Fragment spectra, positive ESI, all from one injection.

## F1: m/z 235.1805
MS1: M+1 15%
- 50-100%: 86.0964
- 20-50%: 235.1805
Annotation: C14H23N2O+; most likely C14H22N2O as [M+H]+. No structure assigned. Confidence 0.92. RT = 1544 s CE 35.
Assigned peaks: 86.0964 C5H12N+ | 235.1805 precursor

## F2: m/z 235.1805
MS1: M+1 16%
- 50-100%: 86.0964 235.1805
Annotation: C14H23N2O+; most likely C14H22N2O as [M+H]+. No structure assigned. Confidence 0.93. RT = 1528 s CE 35.
Assigned peaks: 86.0964 C5H12N+ | 235.1805 precursor

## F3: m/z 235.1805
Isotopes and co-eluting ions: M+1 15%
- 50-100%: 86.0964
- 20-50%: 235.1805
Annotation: C14H23N2O+; most likely C14H22N2O as [M+H]+. No structure assigned. Confidence 0.92. RT = 1579 s CE 35.
Assigned peaks: 86.0964 C5H12N+ | 235.1805 precursor

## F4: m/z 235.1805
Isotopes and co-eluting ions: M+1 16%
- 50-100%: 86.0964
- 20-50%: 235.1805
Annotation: C14H23N2O+; most likely C14H22N2O as [M+H]+. No structure assigned. Confidence 0.93. RT = 1566 s CE 35.
Assigned peaks: 86.0964 C5H12N+ | 235.1805 precursor

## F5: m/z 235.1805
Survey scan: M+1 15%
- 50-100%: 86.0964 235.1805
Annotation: C14H23N2O+; most likely C14H22N2O as [M+H]+. No structure assigned. Confidence 0.91. RT = 1524 s CE 35.
Assigned peaks: 86.0964 C5H12N+ | 235.1805 precursor

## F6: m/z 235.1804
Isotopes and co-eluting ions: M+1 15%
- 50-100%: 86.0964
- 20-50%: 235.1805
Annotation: C14H23N2O+; most likely C14H22N2O as [M+H]+. No structure assigned. Confidence 0.92. RT = 1586 s CE 35.
Assigned peaks: 86.0964 C5H12N+ | 235.1805 precursor

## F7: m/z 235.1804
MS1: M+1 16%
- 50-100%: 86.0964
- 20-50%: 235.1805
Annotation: C14H23N2O+; most likely C14H22N2O as [M+H]+. No structure assigned. Confidence 0.93. RT = 1531 s CE 35.
Assigned peaks: 86.0964 C5H12N+ | 235.1805 precursor

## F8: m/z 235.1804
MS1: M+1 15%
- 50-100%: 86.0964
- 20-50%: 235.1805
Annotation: C14H23N2O+; most likely C14H22N2O as [M+H]+. No structure assigned. Confidence 0.92. RT = 1605 s CE 35.
Assigned peaks: 86.0964 C5H12N+ | 235.1805 precursor

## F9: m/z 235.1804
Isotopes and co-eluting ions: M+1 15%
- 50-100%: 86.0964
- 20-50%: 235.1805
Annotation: C14H23N2O+; most likely C14H22N2O as [M+H]+. No structure assigned. Confidence 0.92. RT = 1592 s CE 35.
Assigned peaks: 86.0964 C5H12N+ | 235.1805 precursor

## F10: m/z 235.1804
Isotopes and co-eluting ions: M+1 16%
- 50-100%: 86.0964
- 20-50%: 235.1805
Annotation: C14H23N2O+; most likely C14H22N2O as [M+H]+. No structure assigned. Confidence 0.93. RT = 1576 s CE 35.
Assigned peaks: 86.0964 C5H12N+ | 235.1805 precursor

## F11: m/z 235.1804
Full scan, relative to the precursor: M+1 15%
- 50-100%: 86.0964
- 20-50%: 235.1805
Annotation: C14H23N2O+; most likely C14H22N2O as [M+H]+. No structure assigned. Confidence 0.92. RT = 1618 s CE 35.
Assigned peaks: 86.0964 C5H12N+ | 235.1805 precursor

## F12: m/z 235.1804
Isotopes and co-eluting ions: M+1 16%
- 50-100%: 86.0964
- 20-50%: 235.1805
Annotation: C14H23N2O+; most likely C14H22N2O as [M+H]+. No structure assigned. Confidence 0.92. RT = 1573 s CE 35.
Assigned peaks: 86.0964 C5H12N+ | 235.1805 precursor

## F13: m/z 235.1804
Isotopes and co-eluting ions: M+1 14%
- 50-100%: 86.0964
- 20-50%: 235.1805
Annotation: C14H23N2O+; most likely C14H22N2O as [M+H]+. No structure assigned. Confidence 0.92. RT = 1602 s CE 35.
Assigned peaks: 86.0964 C5H12N+ | 235.1805 precursor

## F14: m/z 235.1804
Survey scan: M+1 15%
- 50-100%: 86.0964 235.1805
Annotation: C14H23N2O+; most likely C14H22N2O as [M+H]+. No structure assigned. Confidence 0.92. RT = 1596 s CE 35.
Assigned peaks: 86.0964 C5H12N+ | 235.1805 precursor

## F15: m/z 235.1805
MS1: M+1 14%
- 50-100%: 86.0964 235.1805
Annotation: C14H23N2O+; most likely C14H22N2O as [M+H]+. No structure assigned. Confidence 0.92. RT = 1563 s CE 35.
Assigned peaks: 86.0964 C5H12N+ | 235.1805 precursor

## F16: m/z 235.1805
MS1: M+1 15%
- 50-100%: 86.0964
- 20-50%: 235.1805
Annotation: C14H23N2O+; most likely C14H22N2O as [M+H]+. No structure assigned. Confidence 0.92. RT = 1615 s CE 35.
Assigned peaks: 86.0964 C5H12N+ | 235.1805 precursor

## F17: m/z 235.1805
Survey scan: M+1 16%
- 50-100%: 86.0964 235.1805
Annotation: C14H23N2O+; most likely C14H22N2O as [M+H]+. No structure assigned. Confidence 0.92. RT = 1589 s CE 35.
Assigned peaks: 86.0964 C5H12N+ | 235.1805 precursor

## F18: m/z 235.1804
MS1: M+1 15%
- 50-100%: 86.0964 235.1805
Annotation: C14H23N2O+; most likely C14H22N2O as [M+H]+. No structure assigned. Confidence 0.92. RT = 1537 s CE 35.
Assigned peaks: 86.0964 C5H12N+ | 235.1805 precursor

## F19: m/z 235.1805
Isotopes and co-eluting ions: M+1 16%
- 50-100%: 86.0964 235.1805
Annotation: C14H23N2O+; most likely C14H22N2O as [M+H]+. No structure assigned. Confidence 0.92. RT = 1534 s CE 35.
Assigned peaks: 86.0964 C5H12N+ | 235.1805 precursor

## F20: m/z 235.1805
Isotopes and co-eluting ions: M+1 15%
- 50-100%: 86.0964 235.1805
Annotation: C14H23N2O+; most likely C14H22N2O as [M+H]+. No structure assigned. Confidence 0.92. RT = 1553 s CE 35.
Assigned peaks: 86.0964 C5H12N+ | 235.1805 precursor

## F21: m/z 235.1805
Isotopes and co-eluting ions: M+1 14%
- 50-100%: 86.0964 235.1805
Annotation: C14H23N2O+; most likely C14H22N2O as [M+H]+. No structure assigned. Confidence 0.92. RT = 1583 s CE 35.
Assigned peaks: 86.0964 C5H12N+ | 235.1805 precursor

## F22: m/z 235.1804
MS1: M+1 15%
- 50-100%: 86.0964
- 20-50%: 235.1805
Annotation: C14H23N2O+; most likely C14H22N2O as [M+H]+. No structure assigned. Confidence 0.92. RT = 1550 s CE 35.
Assigned peaks: 86.0964 C5H12N+ | 235.1805 precursor

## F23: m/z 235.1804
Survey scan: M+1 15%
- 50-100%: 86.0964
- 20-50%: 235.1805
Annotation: C14H23N2O+; most likely C14H22N2O as [M+H]+. No structure assigned. Confidence 0.92. RT = 1547 s CE 35.
Assigned peaks: 86.0964 C5H12N+ | 235.1805 precursor

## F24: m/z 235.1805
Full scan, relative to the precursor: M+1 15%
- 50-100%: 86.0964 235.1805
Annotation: C14H23N2O+; most likely C14H22N2O as [M+H]+. No structure assigned. Confidence 0.92. RT = 1560 s CE 35.
Assigned peaks: 86.0964 C5H12N+ | 235.1805 precursor

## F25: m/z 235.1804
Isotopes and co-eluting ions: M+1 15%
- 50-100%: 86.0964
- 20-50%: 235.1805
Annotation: C14H23N2O+; most likely C14H22N2O as [M+H]+. No structure assigned. Confidence 0.92. RT = 1557 s CE 35.
Assigned peaks: 86.0964 C5H12N+ | 235.1805 precursor

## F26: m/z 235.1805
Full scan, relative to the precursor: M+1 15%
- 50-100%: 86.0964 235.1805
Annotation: C14H23N2O+; most likely C14H22N2O as [M+H]+. No structure assigned. Confidence 0.91. RT = 1540 s CE 35.
Assigned peaks: 86.0964 C5H12N+ | 235.1805 precursor

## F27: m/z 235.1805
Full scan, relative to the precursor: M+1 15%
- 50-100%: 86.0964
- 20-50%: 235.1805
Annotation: C14H23N2O+; most likely C14H22N2O as [M+H]+. No structure assigned. Confidence 0.92. RT = 1570 s CE 35.
Assigned peaks: 86.0964 C5H12N+ | 235.1805 precursor

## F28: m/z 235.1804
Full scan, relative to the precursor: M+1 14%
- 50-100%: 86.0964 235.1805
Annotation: C14H23N2O+; most likely C14H22N2O as [M+H]+. No structure assigned. Confidence 0.92. RT = 1609 s CE 35.
Assigned peaks: 86.0964 C5H12N+ | 235.1805 precursor

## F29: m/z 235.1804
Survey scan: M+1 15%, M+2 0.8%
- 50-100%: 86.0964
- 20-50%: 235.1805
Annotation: C14H23N2O+; most likely C14H22N2O as [M+H]+. No structure assigned. Confidence 0.92. RT = 1612 s CE 35.
Assigned peaks: 86.0964 C5H12N+ | 235.1805 precursor

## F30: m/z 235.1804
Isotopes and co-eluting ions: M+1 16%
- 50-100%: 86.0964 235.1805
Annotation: C14H23N2O+; most likely C14H22N2O as [M+H]+. No structure assigned. Confidence 0.92. RT = 1599 s CE 35.
Assigned peaks: 86.0964 C5H12N+ | 235.1805 precursor

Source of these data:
Study organism: Synechocystis sp. PCC 6803
Mass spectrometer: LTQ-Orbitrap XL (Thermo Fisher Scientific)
Sample: strain: PCC 6803; organism: Synechocystis sp. PCC 6803
Title: Synechocystis sp. metabolite analysis
Repository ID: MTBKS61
